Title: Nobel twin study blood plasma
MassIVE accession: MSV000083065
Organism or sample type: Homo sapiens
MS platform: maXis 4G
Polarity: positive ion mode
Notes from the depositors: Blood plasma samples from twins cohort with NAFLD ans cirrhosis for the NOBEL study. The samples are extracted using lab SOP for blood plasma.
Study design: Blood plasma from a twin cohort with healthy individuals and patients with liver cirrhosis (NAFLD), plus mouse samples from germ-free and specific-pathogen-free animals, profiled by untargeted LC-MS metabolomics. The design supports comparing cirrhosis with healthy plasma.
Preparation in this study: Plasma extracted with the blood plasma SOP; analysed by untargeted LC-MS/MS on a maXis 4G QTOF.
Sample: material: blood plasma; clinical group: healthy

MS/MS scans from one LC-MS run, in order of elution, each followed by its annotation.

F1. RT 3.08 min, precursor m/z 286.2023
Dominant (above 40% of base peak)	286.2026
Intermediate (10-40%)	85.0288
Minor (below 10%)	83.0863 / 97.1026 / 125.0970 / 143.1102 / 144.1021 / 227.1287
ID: Fragment formulas: 227.1287 C12H19O4+, 125.0970 C8H13O+, 85.0288 C4H5O2+, 83.0863 C6H11+. Composition C15H28NO4+; not identified further. Class: Fatty Acyls. Confidence 1.00.

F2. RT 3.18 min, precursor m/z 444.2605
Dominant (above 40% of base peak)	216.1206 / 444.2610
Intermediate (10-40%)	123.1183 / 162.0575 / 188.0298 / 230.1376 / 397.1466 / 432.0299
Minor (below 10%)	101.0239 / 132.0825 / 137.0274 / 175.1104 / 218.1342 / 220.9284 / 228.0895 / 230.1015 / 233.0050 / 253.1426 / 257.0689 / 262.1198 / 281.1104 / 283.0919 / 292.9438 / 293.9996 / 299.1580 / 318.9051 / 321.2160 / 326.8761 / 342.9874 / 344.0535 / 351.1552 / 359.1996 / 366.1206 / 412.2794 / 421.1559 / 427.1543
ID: Not annotated.

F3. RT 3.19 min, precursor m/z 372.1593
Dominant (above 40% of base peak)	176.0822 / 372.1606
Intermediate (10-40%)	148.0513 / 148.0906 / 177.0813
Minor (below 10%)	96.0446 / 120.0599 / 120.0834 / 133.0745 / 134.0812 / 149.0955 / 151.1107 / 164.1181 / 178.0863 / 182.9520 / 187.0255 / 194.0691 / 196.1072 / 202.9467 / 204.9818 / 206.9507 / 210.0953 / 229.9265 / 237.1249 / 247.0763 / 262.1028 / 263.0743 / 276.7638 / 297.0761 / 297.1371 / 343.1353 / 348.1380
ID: Fragment formulas: 247.0763 C12H12ClN4+, 176.0822 C9H10N3O+, 148.0513 C7H6N3O+, 96.0446 C5H6NO+. [M+H]+ of C19H22ClN5O: Trazodone, O=c1n(CCCN2CCN(c3cccc(Cl)c3)CC2)nc2ccccn12. Class: Diazinanes. Confidence 0.92.
Structure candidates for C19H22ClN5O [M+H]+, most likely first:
Trazodone, O=c1n(CCCN2CCN(c3cccc(Cl)c3)CC2)nc2ccccn12, p=0.92
not listed, p=0.08

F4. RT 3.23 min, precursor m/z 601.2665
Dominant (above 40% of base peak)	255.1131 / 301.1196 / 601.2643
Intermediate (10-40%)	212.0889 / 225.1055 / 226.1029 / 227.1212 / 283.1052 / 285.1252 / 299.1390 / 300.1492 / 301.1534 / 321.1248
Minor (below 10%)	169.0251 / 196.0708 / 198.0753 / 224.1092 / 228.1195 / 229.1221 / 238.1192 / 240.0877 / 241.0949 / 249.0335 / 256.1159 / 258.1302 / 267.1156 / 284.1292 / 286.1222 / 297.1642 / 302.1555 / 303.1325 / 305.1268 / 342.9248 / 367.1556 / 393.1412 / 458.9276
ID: Assigned ions: 301.1196 C16H17N2O4+, 300.1492 C20H18N3+, 299.1390 C17H19N2O3+, 285.1252 C16H17N2O3+, 283.1052 C11H15N4O5+, 255.1131 C15H15N2O2+. Ion C33H37N4O7+, likely [M+H]+ of C33H36N4O7; structure open. Class: Tetrapyrroles and derivatives. Confidence 0.92.

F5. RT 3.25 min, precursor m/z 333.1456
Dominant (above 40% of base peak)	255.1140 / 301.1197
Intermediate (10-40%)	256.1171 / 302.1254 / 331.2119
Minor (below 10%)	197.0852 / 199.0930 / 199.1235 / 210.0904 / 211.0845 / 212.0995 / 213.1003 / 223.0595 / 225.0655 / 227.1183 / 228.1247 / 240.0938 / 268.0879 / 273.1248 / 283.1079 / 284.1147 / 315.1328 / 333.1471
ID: Ion C17H21N2O5+, likely [M+H]+ of C17H20N2O5; structure open. Confidence 0.94.

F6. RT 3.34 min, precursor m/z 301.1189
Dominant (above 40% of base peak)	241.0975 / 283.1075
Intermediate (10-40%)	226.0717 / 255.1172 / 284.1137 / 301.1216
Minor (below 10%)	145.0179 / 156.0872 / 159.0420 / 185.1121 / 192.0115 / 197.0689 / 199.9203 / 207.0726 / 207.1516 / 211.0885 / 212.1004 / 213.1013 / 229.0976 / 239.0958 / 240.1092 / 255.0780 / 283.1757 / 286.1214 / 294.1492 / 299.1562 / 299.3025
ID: Fragment formulas: 283.1075 C16H15N2O3+, 241.0975 C14H13N2O2+, 229.0976 C13H13N2O2+. Ion C16H17N2O4+, likely [M+H]+ of C16H16N2O4; structure open. Confidence 0.98.

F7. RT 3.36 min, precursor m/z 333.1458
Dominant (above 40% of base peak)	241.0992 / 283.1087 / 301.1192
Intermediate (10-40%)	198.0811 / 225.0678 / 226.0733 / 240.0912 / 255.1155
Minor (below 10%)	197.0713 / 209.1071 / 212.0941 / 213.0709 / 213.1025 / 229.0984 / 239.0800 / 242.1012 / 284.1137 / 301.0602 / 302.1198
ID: Ion C17H21N2O5+, likely [M+H]+ of C17H20N2O5; structure open. Confidence 0.94.

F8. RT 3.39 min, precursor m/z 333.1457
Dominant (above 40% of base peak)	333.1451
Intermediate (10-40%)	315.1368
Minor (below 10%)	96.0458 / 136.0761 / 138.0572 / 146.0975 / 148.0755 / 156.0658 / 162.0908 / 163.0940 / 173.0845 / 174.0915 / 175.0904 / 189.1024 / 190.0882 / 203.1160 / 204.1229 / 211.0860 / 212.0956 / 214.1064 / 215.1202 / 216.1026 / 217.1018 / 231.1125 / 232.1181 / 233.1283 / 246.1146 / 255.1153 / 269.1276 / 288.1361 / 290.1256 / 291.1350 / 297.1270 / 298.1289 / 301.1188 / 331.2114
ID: Fragments: 315.1368 C17H19N2O4+, 301.1188 C16H17N2O4+, 231.1125 C13H15N2O2+, 216.1026 C13H14NO2+. Tentative composition C17H21N2O5+. Confidence 0.59.

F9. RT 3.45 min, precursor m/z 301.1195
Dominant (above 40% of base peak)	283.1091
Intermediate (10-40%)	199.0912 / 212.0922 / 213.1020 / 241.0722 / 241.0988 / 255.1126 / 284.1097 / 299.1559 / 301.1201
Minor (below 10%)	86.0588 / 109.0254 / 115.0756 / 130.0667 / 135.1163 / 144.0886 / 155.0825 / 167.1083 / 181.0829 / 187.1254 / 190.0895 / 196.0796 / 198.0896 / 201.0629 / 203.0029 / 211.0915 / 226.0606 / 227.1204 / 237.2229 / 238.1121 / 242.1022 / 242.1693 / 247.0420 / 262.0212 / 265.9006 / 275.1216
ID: Assigned ions: 283.1091 C16H15N2O3+, 255.1126 C15H15N2O2+, 241.0988 C14H13N2O2+. Ion C16H17N2O4+, likely [M+H]+ of C16H16N2O4; structure open. Confidence 0.91.

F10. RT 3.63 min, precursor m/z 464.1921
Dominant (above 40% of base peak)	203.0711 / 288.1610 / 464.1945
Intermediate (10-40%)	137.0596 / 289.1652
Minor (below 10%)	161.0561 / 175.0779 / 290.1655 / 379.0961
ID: Ion C23H30NO9+, likely [M+H]+ of C23H29NO9; structure open. Class: Organooxygen compounds. Confidence 0.94.
Structure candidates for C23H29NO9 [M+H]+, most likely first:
COc1cc(C=CC=CC(=O)N2CCCCC2)ccc1OC1OC(C(=O)O)C(O)C(O)C1O (in silico), p=0.21
COc1ccc(C=CC=CC(=O)N2CCCCC2)cc1OC1OC(C(=O)O)C(O)C(O)C1O (in silico), p=0.03
not listed, p=0.76

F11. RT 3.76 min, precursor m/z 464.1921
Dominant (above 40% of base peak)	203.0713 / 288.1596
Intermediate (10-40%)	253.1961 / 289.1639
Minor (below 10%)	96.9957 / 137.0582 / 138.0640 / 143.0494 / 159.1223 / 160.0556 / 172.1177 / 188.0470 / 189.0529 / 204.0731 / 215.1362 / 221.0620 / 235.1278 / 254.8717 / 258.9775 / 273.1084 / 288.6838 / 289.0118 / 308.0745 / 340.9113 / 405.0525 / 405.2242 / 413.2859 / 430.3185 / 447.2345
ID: Ion C23H30NO9+, likely [M+H]+ of C23H29NO9; structure open. Class: Organooxygen compounds. Confidence 0.92.
Structure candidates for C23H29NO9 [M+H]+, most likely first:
COc1cc(C=CC=CC(=O)N2CCCCC2)ccc1OC1OC(C(=O)O)C(O)C(O)C1O (in silico), p=0.19
not listed, p=0.81

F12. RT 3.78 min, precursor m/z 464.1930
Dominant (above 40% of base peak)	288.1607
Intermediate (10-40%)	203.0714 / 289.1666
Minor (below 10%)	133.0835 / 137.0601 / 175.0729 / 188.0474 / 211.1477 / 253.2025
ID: Ion C23H30NO9+, likely [M+H]+ of C23H29NO9; structure open. Class: Organooxygen compounds. Confidence 0.93.
Structure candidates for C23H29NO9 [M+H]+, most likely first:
COc1cc(C=CC=CC(=O)N2CCCCC2)ccc1OC1OC(C(=O)O)C(O)C(O)C1O (in silico), p=0.21
COc1ccc(C=CC=CC(=O)N2CCCCC2)cc1OC1OC(C(=O)O)C(O)C(O)C1O (in silico), p=0.03
not listed, p=0.76

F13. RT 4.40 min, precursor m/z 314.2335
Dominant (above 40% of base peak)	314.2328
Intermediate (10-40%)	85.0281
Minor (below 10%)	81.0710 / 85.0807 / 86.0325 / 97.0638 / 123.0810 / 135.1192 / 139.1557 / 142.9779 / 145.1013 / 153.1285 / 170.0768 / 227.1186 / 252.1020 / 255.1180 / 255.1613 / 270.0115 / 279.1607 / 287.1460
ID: Assigned ions: 255.1613 C14H23O4+, 145.1013 C11H13+, 85.0281 C4H5O2+. Composition C17H32NO4+; not identified further. Class: Fatty Acyls. Confidence 1.00.

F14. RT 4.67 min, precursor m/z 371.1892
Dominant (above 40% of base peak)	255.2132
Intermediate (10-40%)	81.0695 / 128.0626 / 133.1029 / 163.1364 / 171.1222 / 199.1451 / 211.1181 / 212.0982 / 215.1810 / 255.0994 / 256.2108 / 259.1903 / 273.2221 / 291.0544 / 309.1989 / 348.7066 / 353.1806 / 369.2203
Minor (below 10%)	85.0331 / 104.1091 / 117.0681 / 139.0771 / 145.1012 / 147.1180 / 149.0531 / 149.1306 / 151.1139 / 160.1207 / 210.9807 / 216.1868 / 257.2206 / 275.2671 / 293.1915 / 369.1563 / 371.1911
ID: Peaks explained: 353.1806 C19H29O4S+, 255.2132 C16H31S+, 215.1810 C16H23+, 81.0695 C6H9+. Composition C19H31O5S+; not identified further. Confidence 0.90.

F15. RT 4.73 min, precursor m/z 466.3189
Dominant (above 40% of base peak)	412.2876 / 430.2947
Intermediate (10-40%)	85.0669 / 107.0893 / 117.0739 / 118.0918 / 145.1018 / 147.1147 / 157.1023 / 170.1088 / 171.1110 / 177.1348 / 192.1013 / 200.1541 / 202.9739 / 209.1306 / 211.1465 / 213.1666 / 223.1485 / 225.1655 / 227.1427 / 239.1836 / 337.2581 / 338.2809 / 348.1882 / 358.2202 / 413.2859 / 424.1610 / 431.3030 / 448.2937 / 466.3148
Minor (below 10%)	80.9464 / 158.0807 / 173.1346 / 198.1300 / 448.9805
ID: Composition C26H44NO6+; not identified further. Class: Steroids and steroid derivatives. Confidence 0.99.

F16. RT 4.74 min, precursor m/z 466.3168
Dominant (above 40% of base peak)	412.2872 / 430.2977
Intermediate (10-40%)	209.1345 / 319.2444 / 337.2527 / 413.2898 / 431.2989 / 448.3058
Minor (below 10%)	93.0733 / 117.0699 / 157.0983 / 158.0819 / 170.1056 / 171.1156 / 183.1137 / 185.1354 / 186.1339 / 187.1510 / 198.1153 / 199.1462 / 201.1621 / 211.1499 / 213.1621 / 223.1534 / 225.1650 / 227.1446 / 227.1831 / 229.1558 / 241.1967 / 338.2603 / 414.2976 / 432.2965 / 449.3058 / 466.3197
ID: Level 2: glycocholic acid | C26H43NO6 | [M+H]+ | C1C(O)C2C(CC(O)C3(C)C(C(C)CCC(=O)NCC(=O)O)CCC23)C2(C)CCC(O)CC12. Belongs to Steroids and steroid derivatives.

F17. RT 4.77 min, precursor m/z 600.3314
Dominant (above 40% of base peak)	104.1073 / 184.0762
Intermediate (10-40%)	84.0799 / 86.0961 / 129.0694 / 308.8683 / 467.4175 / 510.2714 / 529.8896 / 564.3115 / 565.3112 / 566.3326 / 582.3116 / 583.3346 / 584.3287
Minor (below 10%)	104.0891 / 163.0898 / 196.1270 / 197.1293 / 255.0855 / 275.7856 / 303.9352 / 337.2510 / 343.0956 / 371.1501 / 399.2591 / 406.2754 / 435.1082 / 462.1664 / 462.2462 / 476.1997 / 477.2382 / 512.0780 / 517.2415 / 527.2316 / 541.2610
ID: Composition C30H51NO9P+; not identified further. Class: Glycerophospholipids. Confidence 0.91.

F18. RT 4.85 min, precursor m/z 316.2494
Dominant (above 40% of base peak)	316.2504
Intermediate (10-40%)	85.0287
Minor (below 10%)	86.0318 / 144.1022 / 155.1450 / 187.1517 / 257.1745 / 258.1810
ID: Assigned ions: 257.1745 C14H25O4+, 144.1022 C7H14NO2+, 85.0287 C4H5O2+. Fragments are those of a acylcarnitine. Mass fits CAR 10:0, C17H33NO4, as [M+H]+.
